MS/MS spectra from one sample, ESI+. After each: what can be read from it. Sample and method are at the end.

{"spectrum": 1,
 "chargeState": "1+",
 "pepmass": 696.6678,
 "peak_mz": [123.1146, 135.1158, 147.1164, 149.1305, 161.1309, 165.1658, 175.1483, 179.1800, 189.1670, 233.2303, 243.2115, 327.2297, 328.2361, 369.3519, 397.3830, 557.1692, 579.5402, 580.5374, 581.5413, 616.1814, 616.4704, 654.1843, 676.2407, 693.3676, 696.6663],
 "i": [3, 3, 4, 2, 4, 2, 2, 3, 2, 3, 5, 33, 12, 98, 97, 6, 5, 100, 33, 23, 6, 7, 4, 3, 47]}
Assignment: cholesteryl ester; CE 20:1; C47H82O2; [M+NH4]+. tR 679 s.
Peak formulas, by exact mass: 147.1164: C11H15+ | 243.2115: C18H27+ | 327.2297: C22H31O2+ | 369.3519: C27H45+ | 397.3830: C29H49+ | 696.6663: C47H86NO2+ precursor

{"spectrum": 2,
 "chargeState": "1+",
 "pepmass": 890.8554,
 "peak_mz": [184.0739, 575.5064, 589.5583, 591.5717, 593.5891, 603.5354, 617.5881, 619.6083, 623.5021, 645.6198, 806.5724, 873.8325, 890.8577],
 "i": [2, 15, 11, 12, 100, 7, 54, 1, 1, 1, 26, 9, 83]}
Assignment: Best ion formula, uncertain: C57H112NO5+. tR 682 s.
Peak formulas, by exact mass: 589.5583: C39H73O3+ | 591.5717: C39H75O3+ | 593.5891: C39H77O3+ | 617.5881: C41H77O3+ | 873.8325: C57H109O5+ (NH3 lost) | 890.8577: C57H112NO5+ precursor

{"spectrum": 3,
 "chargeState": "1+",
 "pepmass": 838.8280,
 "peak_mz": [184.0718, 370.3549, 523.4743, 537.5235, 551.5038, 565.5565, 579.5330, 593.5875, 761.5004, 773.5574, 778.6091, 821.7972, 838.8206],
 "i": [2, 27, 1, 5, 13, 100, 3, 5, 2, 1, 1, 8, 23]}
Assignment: Best ion formula, uncertain: C53H108NO5+. tR 677 s.
Peak formulas, by exact mass: 537.5235: C35H69O3+ | 565.5565: C37H73O3+ | 593.5875: C39H77O3+ | 821.7972: C53H105O5+ (NH3 lost) | 838.8206: C53H108NO5+ precursor

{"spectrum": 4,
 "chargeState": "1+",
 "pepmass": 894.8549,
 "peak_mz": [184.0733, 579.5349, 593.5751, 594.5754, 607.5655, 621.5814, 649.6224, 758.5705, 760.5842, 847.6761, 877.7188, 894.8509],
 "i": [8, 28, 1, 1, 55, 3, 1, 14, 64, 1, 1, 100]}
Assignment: Lipid: TG 53:0 (C56H108O6, [M+NH4]+). tR 675 s.
Peak formulas, by exact mass: 579.5349: C37H71O4+ | 607.5655: C39H75O4+ | 621.5814: C40H77O4+ | 894.8509: C56H112NO6+ precursor

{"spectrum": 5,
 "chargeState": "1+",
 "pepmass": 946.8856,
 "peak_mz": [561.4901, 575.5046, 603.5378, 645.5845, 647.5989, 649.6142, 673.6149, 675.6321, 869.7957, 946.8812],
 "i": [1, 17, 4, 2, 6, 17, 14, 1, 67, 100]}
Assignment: Level 3: TG 57:2 | C60H112O6 | [M+NH4]+. tR 678 s.
Peak formulas, by exact mass: 575.5046: C37H67O4+ | 603.5378: C39H71O4+ | 647.5989: C42H79O4+ | 649.6142: C42H81O4+ | 673.6149: C44H81O4+ | 869.7957: C57H105O5+ (C3H11NO lost) | 946.8812: C60H116NO6+ precursor

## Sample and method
Species: Mus musculus
Study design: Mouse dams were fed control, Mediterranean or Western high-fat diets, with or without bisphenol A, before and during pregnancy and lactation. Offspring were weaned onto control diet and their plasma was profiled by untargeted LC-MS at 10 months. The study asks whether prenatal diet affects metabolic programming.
This injection: time: 10 months; treatment: maternal Mediterranean high-fat diet, no BPA; material: plasma
Study: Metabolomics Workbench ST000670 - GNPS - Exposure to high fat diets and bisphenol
